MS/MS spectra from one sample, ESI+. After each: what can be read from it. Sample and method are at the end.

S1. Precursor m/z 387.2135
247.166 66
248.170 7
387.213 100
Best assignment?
C21H32NaO5+; most likely C21H32O5 as [M+Na]+. No structure assigned. Estimated probability 0.98. tR 4.5 min.
Peaks: m/z 247.166 C14H24NaO2+; m/z 387.213 C21H32NaO5+ (precursor)
Chance of each structure for C21H32O5 [M+Na]+: 22% Talarolutin B, CC1CC(=O)C2=C(O1)OC1(C)CCC3C(C)(C)C(O)CC(O)C3(C)C1C2; 11% Tricycloalternarene 6a, CC(CCC(O)C(C)(C)O)C1=CCC2(C)OC3=C(CC12)C(=O)CCC3O; 11% Tricycloalternarene E, CC(CO)CCCC(C)C1=CCC2(C)OC3=C(CC12O)C(=O)C(O)CC3; 8% Tricycloalternarene 6b, CC(CCC(O)C(C)(C)O)C1=CCC2(C)OC3=C(CC12)C(=O)C(O)CC3; 48% something else

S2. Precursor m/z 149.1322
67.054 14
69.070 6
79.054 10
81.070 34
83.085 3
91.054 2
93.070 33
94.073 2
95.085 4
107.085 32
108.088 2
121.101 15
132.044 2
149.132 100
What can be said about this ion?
The ion is C11H17+. Estimated probability 1.00. tR 4.6 min.
Peaks: m/z 67.054 C5H7+; m/z 69.070 C5H9+; m/z 79.054 C6H7+; m/z 81.070 C6H9+; m/z 83.085 C6H11+; m/z 91.054 C7H7+; m/z 93.070 C7H9+; m/z 95.085 C7H11+; m/z 107.085 C8H11+; m/z 149.132 C11H17+ (precursor)

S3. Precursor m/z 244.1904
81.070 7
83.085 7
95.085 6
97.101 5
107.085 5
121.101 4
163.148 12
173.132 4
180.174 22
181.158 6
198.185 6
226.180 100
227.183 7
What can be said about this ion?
C13H26NO3+; most likely C13H25NO3 as [M+H]+. No structure assigned. Likely class: Fatty Acyls. Estimated probability 0.99. tR 4.5 min.
Peaks: m/z 81.070 C6H9+; m/z 83.085 C6H11+; m/z 95.085 C7H11+; m/z 97.101 C7H13+; m/z 107.085 C8H11+; m/z 163.148 C12H19+; m/z 173.132 C13H17+; m/z 180.174 C12H22N+; m/z 181.158 C12H21O+; m/z 198.185 C12H24NO+; m/z 226.180 C13H24NO2+
Chance of each structure for C13H25NO3 [M+H]+: 21% 13-amino-13-oxotridecanoic acid, NC(=O)CCCCCCCCCCCC(=O)O (in silico); 79% something else

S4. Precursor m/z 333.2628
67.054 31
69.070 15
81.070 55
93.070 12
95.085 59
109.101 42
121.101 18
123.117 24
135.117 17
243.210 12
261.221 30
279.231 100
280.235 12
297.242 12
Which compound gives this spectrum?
C18H37O5+; most likely C18H36O5 as [M+H]+. No structure assigned. Likely class: Fatty Acyls. Estimated probability 0.98. tR 4.6 min.
Peaks: m/z 67.054 C5H7+; m/z 69.070 C5H9+; m/z 81.070 C6H9+; m/z 93.070 C7H9+; m/z 95.085 C7H11+; m/z 109.101 C8H13+; m/z 123.117 C9H15+; m/z 135.117 C10H15+; m/z 243.210 C18H27+; m/z 261.221 C18H29O+; m/z 279.231 C18H31O2+; m/z 297.242 C18H33O3+

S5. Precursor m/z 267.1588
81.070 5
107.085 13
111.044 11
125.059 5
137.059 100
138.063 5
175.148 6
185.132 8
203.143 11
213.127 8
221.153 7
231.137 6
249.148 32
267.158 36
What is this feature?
The ion is C15H23O4+. Estimated probability 1.00. tR 4.5 min.
Peaks: m/z 81.070 C6H9+; m/z 107.085 C8H11+; m/z 111.044 C6H7O2+; m/z 125.059 C7H9O2+; m/z 137.059 C8H9O2+; m/z 175.148 C13H19+; m/z 185.132 C14H17+; m/z 203.143 C14H19O+; m/z 213.127 C15H17O+; m/z 221.153 C14H21O2+; m/z 231.137 C15H19O2+; m/z 249.148 C15H21O3+; m/z 267.158 C15H23O4+ (precursor)

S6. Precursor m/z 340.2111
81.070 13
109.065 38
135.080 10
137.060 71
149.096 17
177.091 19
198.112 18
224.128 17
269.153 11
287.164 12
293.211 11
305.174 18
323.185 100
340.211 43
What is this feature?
C18H30NO5+; most likely C18H26O5 as [M+NH4]+. No structure assigned. Estimated probability 0.93. tR 4.7 min.
Peaks: m/z 81.070 C6H9+; m/z 109.065 C7H9O+; m/z 135.080 C9H11O+; m/z 137.060 C8H9O2+; m/z 149.096 C10H13O+; m/z 177.091 C11H13O2+; m/z 198.112 C10H16NO3+; m/z 224.128 C12H18NO3+; m/z 269.153 C18H21O2+; m/z 287.164 C18H23O3+; m/z 305.174 C18H25O4+; m/z 323.185 C18H27O5+; m/z 340.211 C18H30NO5+ (precursor)

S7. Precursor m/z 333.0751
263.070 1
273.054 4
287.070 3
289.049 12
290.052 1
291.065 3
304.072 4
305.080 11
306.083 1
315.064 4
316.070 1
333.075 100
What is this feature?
The ion is C20H13O5+. Estimated probability 0.99. tR 4.4 min.
Peaks: m/z 263.070 C17H11O3+; m/z 287.070 C19H11O3+; m/z 291.065 C18H11O4+; m/z 304.072 C19H12O4+•; m/z 305.080 C19H13O4+; m/z 315.064 C20H11O4+; m/z 333.075 C20H13O5+ (precursor)

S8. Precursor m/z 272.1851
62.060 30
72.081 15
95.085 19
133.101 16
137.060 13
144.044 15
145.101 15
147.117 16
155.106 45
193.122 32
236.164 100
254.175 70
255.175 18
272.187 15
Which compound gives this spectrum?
The ion is C14H26NO4+. Estimated probability 1.00. tR 4.6 min.
Peaks: m/z 62.060 C2H8NO+; m/z 72.081 C4H10N+; m/z 95.085 C7H11+; m/z 133.101 C10H13+; m/z 137.060 C8H9O2+; m/z 145.101 C11H13+; m/z 147.117 C11H15+; m/z 155.106 C9H15O2+; m/z 193.122 C12H17O2+; m/z 236.164 C14H22NO2+; m/z 254.175 C14H24NO3+; m/z 272.187 C14H26NO4+ (precursor)

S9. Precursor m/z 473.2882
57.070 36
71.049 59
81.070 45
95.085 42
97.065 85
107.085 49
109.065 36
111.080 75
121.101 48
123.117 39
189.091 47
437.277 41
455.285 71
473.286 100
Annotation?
The ion is C28H41O6+. Estimated probability 0.94. tR 4.4 min.
Peaks: m/z 57.070 C4H9+; m/z 71.049 C4H7O+; m/z 81.070 C6H9+; m/z 95.085 C7H11+; m/z 97.065 C6H9O+; m/z 107.085 C8H11+; m/z 109.065 C7H9O+; m/z 111.080 C7H11O+; m/z 123.117 C9H15+; m/z 189.091 C12H13O2+; m/z 473.286 C28H41O6+ (precursor)

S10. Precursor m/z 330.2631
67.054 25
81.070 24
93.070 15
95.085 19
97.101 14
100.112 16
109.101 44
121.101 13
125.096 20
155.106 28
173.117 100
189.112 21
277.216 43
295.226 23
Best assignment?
C18H36NO4+; most likely C18H32O4 as [M+NH4]+. No structure assigned. Estimated probability 0.96. tR 4.6 min.
Peaks: m/z 67.054 C5H7+; m/z 81.070 C6H9+; m/z 93.070 C7H9+; m/z 95.085 C7H11+; m/z 97.101 C7H13+; m/z 109.101 C8H13+; m/z 125.096 C8H13O+; m/z 155.106 C9H15O2+; m/z 173.117 C9H17O3+; m/z 189.112 C9H17O4+; m/z 277.216 C18H29O2+; m/z 295.226 C18H31O3+

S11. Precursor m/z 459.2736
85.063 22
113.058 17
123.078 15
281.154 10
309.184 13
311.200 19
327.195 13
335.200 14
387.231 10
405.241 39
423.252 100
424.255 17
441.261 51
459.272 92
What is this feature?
The ion is C27H39O6+. Estimated probability 1.00. tR 4.4 min.
Peaks: m/z 281.154 C19H21O2+; m/z 309.184 C21H25O2+; m/z 311.200 C21H27O2+; m/z 327.195 C21H27O3+; m/z 387.231 C27H31O2+; m/z 405.241 C27H33O3+; m/z 423.252 C27H35O4+; m/z 441.261 C27H37O5+; m/z 459.272 C27H39O6+ (precursor)

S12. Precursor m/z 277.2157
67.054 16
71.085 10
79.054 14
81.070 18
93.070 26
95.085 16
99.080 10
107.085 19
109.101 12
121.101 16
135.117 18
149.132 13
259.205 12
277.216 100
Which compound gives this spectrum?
The ion is C18H29O2+. Estimated probability 1.00. tR 4.7 min.
Peaks: m/z 67.054 C5H7+; m/z 71.085 C5H11+; m/z 79.054 C6H7+; m/z 81.070 C6H9+; m/z 93.070 C7H9+; m/z 95.085 C7H11+; m/z 99.080 C6H11O+; m/z 107.085 C8H11+; m/z 109.101 C8H13+; m/z 135.117 C10H15+; m/z 149.132 C11H17+; m/z 259.205 C18H27O+; m/z 277.216 C18H29O2+ (precursor)

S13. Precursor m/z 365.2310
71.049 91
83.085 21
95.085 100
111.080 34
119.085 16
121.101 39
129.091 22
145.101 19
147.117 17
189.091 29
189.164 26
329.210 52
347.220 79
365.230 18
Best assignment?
The ion is C21H33O5+. Estimated probability 0.91. tR 4.5 min.
Peaks: m/z 71.049 C4H7O+; m/z 83.085 C6H11+; m/z 95.085 C7H11+; m/z 111.080 C7H11O+; m/z 119.085 C9H11+; m/z 129.091 C7H13O2+; m/z 145.101 C11H13+; m/z 147.117 C11H15+; m/z 189.091 C12H13O2+; m/z 189.164 C14H21+; m/z 329.210 C21H29O3+; m/z 347.220 C21H31O4+; m/z 365.230 C21H33O5+ (precursor)

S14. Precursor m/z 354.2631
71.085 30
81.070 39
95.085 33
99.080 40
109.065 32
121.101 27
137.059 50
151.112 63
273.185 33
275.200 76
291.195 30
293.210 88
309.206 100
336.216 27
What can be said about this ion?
The ion is C20H36NO4+. Estimated probability 1.00. tR 4.7 min.
Peaks: m/z 71.085 C5H11+; m/z 81.070 C6H9+; m/z 95.085 C7H11+; m/z 99.080 C6H11O+; m/z 109.065 C7H9O+; m/z 137.059 C8H9O2+; m/z 151.112 C10H15O+; m/z 273.185 C18H25O2+; m/z 275.200 C18H27O2+; m/z 291.195 C18H27O3+; m/z 293.210 C18H29O3+; m/z 309.206 C18H29O4+

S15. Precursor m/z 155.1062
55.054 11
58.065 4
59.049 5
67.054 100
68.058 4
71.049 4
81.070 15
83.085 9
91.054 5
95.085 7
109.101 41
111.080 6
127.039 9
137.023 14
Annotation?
The ion is C9H15O2+. Estimated probability 1.00. Co-elutes with S10, which gives this ion as a fragment: possibly formed in the source. tR 4.7 min.
Peaks: m/z 55.054 C4H7+; m/z 59.049 C3H7O+; m/z 67.054 C5H7+; m/z 71.049 C4H7O+; m/z 81.070 C6H9+; m/z 83.085 C6H11+; m/z 91.054 C7H7+; m/z 95.085 C7H11+; m/z 109.101 C8H13+; m/z 111.080 C7H11O+

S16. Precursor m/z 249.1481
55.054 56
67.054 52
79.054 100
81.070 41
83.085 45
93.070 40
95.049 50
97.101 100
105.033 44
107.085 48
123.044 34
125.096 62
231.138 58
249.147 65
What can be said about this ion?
The ion is C15H21O3+. Estimated probability 1.00. tR 4.7 min.
Peaks: m/z 55.054 C4H7+; m/z 67.054 C5H7+; m/z 79.054 C6H7+; m/z 81.070 C6H9+; m/z 83.085 C6H11+; m/z 93.070 C7H9+; m/z 95.049 C6H7O+; m/z 97.101 C7H13+; m/z 105.033 C7H5O+; m/z 107.085 C8H11+; m/z 123.044 C7H7O2+; m/z 125.096 C8H13O+; m/z 231.138 C15H19O2+; m/z 249.147 C15H21O3+ (precursor)

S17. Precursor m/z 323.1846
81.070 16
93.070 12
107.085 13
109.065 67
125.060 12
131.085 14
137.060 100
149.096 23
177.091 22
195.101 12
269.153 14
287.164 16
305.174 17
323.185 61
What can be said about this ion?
The ion is C18H27O5+. Estimated probability 0.99. tR 4.7 min.
Peaks: m/z 81.070 C6H9+; m/z 93.070 C7H9+; m/z 107.085 C8H11+; m/z 109.065 C7H9O+; m/z 125.060 C7H9O2+; m/z 131.085 C10H11+; m/z 137.060 C8H9O2+; m/z 149.096 C10H13O+; m/z 177.091 C11H13O2+; m/z 195.101 C11H15O3+; m/z 269.153 C18H21O2+; m/z 287.164 C18H23O3+; m/z 305.174 C18H25O4+; m/z 323.185 C18H27O5+ (precursor)

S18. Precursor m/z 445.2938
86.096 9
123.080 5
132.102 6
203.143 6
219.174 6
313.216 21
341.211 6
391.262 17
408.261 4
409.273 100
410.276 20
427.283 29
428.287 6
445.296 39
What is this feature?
C27H41O5+; most likely C27H40O5 as [M+H]+. No structure assigned. Estimated probability 0.92. tR 4.6 min.
Peaks: m/z 123.080 C8H11O+; m/z 203.143 C14H19O+; m/z 219.174 C15H23O+; m/z 313.216 C21H29O2+; m/z 341.211 C22H29O3+; m/z 391.262 C27H35O2+; m/z 409.273 C27H37O3+; m/z 427.283 C27H39O4+; m/z 445.296 C27H41O5+ (precursor)

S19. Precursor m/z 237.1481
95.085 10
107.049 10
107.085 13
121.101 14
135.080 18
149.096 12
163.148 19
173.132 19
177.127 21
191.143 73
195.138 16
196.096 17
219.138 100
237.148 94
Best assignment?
C14H21O3+; most likely C14H20O3 as [M+H]+. No structure assigned. Estimated probability 0.77. tR 4.5 min.
Peaks: m/z 95.085 C7H11+; m/z 107.049 C7H7O+; m/z 107.085 C8H11+; m/z 135.080 C9H11O+; m/z 149.096 C10H13O+; m/z 163.148 C12H19+; m/z 173.132 C13H17+; m/z 177.127 C12H17O+; m/z 191.143 C13H19O+; m/z 195.138 C12H19O2+; m/z 219.138 C14H19O2+; m/z 237.148 C14H21O3+ (precursor)

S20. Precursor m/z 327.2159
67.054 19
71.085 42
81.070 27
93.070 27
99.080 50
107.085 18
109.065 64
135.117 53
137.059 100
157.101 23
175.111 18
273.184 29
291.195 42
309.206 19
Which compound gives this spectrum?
The ion is C18H31O5+. Estimated probability 0.97. tR 4.6 min.
Peaks: m/z 67.054 C5H7+; m/z 71.085 C5H11+; m/z 81.070 C6H9+; m/z 93.070 C7H9+; m/z 99.080 C6H11O+; m/z 107.085 C8H11+; m/z 109.065 C7H9O+; m/z 135.117 C10H15+; m/z 137.059 C8H9O2+; m/z 157.101 C12H13+; m/z 175.111 C12H15O+; m/z 273.184 C18H25O2+; m/z 291.195 C18H27O3+; m/z 309.206 C18H29O4+

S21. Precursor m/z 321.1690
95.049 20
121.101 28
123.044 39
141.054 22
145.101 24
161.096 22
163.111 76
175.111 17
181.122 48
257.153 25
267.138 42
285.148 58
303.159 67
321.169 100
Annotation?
C18H25O5+; most likely C18H24O5 as [M+H]+. No structure assigned. Estimated probability 0.97. tR 4.5 min.
Peaks: m/z 95.049 C6H7O+; m/z 123.044 C7H7O2+; m/z 141.054 C7H9O3+; m/z 145.101 C11H13+; m/z 161.096 C11H13O+; m/z 163.111 C11H15O+; m/z 175.111 C12H15O+; m/z 181.122 C11H17O2+; m/z 257.153 C17H21O2+; m/z 267.138 C18H19O2+; m/z 285.148 C18H21O3+; m/z 303.159 C18H23O4+; m/z 321.169 C18H25O5+ (precursor)
Chance of each structure for C18H24O5 [M+H]+: 4% CC12CCC3C(CCC4(O)C(O)C(=O)C=CC34O)C1CCC2=O; 3% Tricycloalternarene L, CC(CCC(=O)O)C1=CCC2(C)OC3=C(CC12)C(=O)CCC3O; 3% Tricycloalternarene a, CC(CCC(=O)O)C1=CCC2(C)OC3=C(CC12)C(=O)C(O)CC3; 90% something else

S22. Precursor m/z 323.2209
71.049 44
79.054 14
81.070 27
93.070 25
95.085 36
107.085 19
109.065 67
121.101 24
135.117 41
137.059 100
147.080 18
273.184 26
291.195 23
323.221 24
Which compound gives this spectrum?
The ion is C19H31O4+. Estimated probability 1.00. tR 4.7 min.
Peaks: m/z 71.049 C4H7O+; m/z 79.054 C6H7+; m/z 81.070 C6H9+; m/z 93.070 C7H9+; m/z 95.085 C7H11+; m/z 107.085 C8H11+; m/z 109.065 C7H9O+; m/z 135.117 C10H15+; m/z 137.059 C8H9O2+; m/z 147.080 C10H11O+; m/z 273.184 C18H25O2+; m/z 291.195 C18H27O3+; m/z 323.221 C19H31O4+ (precursor)

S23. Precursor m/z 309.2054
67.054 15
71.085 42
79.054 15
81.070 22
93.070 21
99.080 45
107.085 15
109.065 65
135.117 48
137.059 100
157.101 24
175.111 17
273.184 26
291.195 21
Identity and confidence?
The ion is C18H29O4+. Estimated probability 1.00. May be an in-source fragment of S20. tR 4.6 min.
Peaks: m/z 67.054 C5H7+; m/z 71.085 C5H11+; m/z 79.054 C6H7+; m/z 81.070 C6H9+; m/z 93.070 C7H9+; m/z 99.080 C6H11O+; m/z 107.085 C8H11+; m/z 109.065 C7H9O+; m/z 135.117 C10H15+; m/z 137.059 C8H9O2+; m/z 157.101 C12H13+; m/z 175.111 C12H15O+; m/z 273.184 C18H25O2+; m/z 291.195 C18H27O3+

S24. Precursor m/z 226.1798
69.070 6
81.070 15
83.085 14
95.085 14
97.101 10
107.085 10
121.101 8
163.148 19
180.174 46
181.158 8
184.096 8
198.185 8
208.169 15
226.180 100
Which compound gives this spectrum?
The ion is C13H24NO2+. Estimated probability 0.99. tR 4.5 min.
Peaks: m/z 69.070 C5H9+; m/z 81.070 C6H9+; m/z 83.085 C6H11+; m/z 95.085 C7H11+; m/z 97.101 C7H13+; m/z 107.085 C8H11+; m/z 163.148 C12H19+; m/z 180.174 C12H22N+; m/z 181.158 C12H21O+; m/z 198.185 C12H24NO+; m/z 208.169 C13H22NO+; m/z 226.180 C13H24NO2+ (precursor)

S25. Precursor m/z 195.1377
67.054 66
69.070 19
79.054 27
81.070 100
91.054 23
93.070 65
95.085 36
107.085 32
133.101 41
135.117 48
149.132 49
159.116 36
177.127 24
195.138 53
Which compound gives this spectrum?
The ion is C12H19O2+. Estimated probability 1.00. tR 4.6 min.
Peaks: m/z 67.054 C5H7+; m/z 69.070 C5H9+; m/z 79.054 C6H7+; m/z 81.070 C6H9+; m/z 91.054 C7H7+; m/z 93.070 C7H9+; m/z 95.085 C7H11+; m/z 107.085 C8H11+; m/z 133.101 C10H13+; m/z 135.117 C10H15+; m/z 149.132 C11H17+; m/z 159.116 C12H15+; m/z 177.127 C12H17O+; m/z 195.138 C12H19O2+ (precursor)

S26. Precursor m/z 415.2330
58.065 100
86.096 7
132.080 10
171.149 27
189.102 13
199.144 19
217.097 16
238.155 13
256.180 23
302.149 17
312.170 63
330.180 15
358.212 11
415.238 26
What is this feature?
C22H30N4O4, seen as [M+H]+. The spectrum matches Tentoxin, c1cccc(C=C2C(=O)NCC(=O)N(C)C(C)C(=O)NC(CC(C)C)C(=O)N2C)c1 (MSI level 2). Isomers are not excluded. Belongs to Carboxylic acids and derivatives. tR 4.6 min.
Peaks: m/z 58.065 C3H8N+; m/z 86.096 C5H12N+; m/z 132.080 C9H10N+; m/z 171.149 C9H19N2O+; m/z 189.102 C11H13N2O+; m/z 199.144 C10H19N2O2+; m/z 217.097 C12H13N2O2+; m/z 238.155 C12H20N3O2+; m/z 256.180 C16H22N3+; m/z 302.149 C16H20N3O3+; m/z 312.170 C18H22N3O2+; m/z 330.180 C18H24N3O3+; m/z 358.212 C20H28N3O3+; m/z 415.238 C22H31N4O4+ (precursor)

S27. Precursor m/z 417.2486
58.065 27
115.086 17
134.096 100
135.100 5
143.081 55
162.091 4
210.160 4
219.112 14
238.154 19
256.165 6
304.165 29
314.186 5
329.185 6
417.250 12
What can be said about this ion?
C22H33N4O4+; most likely C22H32N4O4 as [M+H]+. No structure assigned. Likely class: Carboxylic acids and derivatives. Estimated probability 1.00. tR 4.6 min.
Peaks: m/z 58.065 C3H8N+; m/z 115.086 C5H11N2O+; m/z 134.096 C9H12N+; m/z 143.081 C6H11N2O2+; m/z 162.091 C10H12NO+; m/z 210.160 C11H20N3O+; m/z 219.112 C12H15N2O2+; m/z 238.154 C12H20N3O2+; m/z 256.165 C12H22N3O3+; m/z 304.165 C16H22N3O3+; m/z 314.186 C18H24N3O2+; m/z 329.185 C19H25N2O3+; m/z 417.250 C22H33N4O4+ (precursor)
Chance of each structure for C22H32N4O4 [M+H]+: 14% CC(C)CC1N=C(O)C(C)N(C)C(=O)CN=C(O)C(Cc2ccccc2)N(C)C1=O; 3% CC(C)CC1NC(=O)C(Cc2ccccc2)N(C)C(=O)CNC(=O)C(C)N(C)C1=O (in silico); 83% something else

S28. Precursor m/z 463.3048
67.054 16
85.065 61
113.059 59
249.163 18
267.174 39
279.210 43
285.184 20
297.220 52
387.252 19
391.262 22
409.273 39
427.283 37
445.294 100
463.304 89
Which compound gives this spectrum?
The ion is C27H43O6+. Likely class: Steroids and steroid derivatives. Estimated probability 1.00. tR 4.6 min.
Peaks: m/z 67.054 C5H7+; m/z 85.065 C5H9O+; m/z 113.059 C6H9O2+; m/z 249.163 C19H21+; m/z 285.184 C19H25O2+; m/z 297.220 C21H29O+; m/z 387.252 C24H35O4+; m/z 391.262 C27H35O2+; m/z 409.273 C27H37O3+; m/z 427.283 C27H39O4+; m/z 445.294 C27H41O5+; m/z 463.304 C27H43O6+ (precursor)

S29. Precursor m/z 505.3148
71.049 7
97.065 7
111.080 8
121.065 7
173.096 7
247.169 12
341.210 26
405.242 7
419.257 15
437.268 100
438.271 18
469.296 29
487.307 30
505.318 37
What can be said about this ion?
C29H45O7+; most likely C29H44O7 as [M+H]+. No structure assigned. Estimated probability 0.91. tR 4.6 min.
Peaks: m/z 71.049 C4H7O+; m/z 97.065 C6H9O+; m/z 111.080 C7H11O+; m/z 121.065 C8H9O+; m/z 173.096 C12H13O+; m/z 247.169 C16H23O2+; m/z 341.210 C22H29O3+; m/z 405.242 C27H33O3+; m/z 419.257 C28H35O3+; m/z 437.268 C28H37O4+; m/z 505.318 C29H45O7+ (precursor)

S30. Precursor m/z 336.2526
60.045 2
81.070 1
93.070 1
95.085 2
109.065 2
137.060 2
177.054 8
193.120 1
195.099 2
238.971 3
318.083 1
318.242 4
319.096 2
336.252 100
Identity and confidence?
The ion is C20H34NO3+. Estimated probability 0.99. tR 4.6 min.
Peaks: m/z 60.045 C2H6NO+; m/z 81.070 C6H9+; m/z 93.070 C7H9+; m/z 95.085 C7H11+; m/z 109.065 C7H9O+; m/z 137.060 C8H9O2+; m/z 177.054 C10H9O3+; m/z 318.242 C20H32NO2+; m/z 336.252 C20H34NO3+ (precursor)
Chance of each structure for C20H30O3 [M+NH4]+: 22% Isosteviol, CC12CCC3C(CCC4C(C)(C(=O)O)CCCC34C)(CC1=O)C2; 9% Steviol, C=C1CC23CCC4C(C)(C(=O)O)CCCC4(C)C2CCC1(O)C3; 3% CC1(C)CCC2(C)C(CCC3(CO3)C2CC=C(C=O)CC=O)C1; 66% something else

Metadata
Organism or sample type: Alternaria
Acquired on: Q Exactive
Method: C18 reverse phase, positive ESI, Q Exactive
Time: 3 weeks
Material: fungal culture extract
Extract: ethyl acetate
Data set: Chemical and Genetic Fungal Diversity
Tags: LCMS, ALTERNARIA
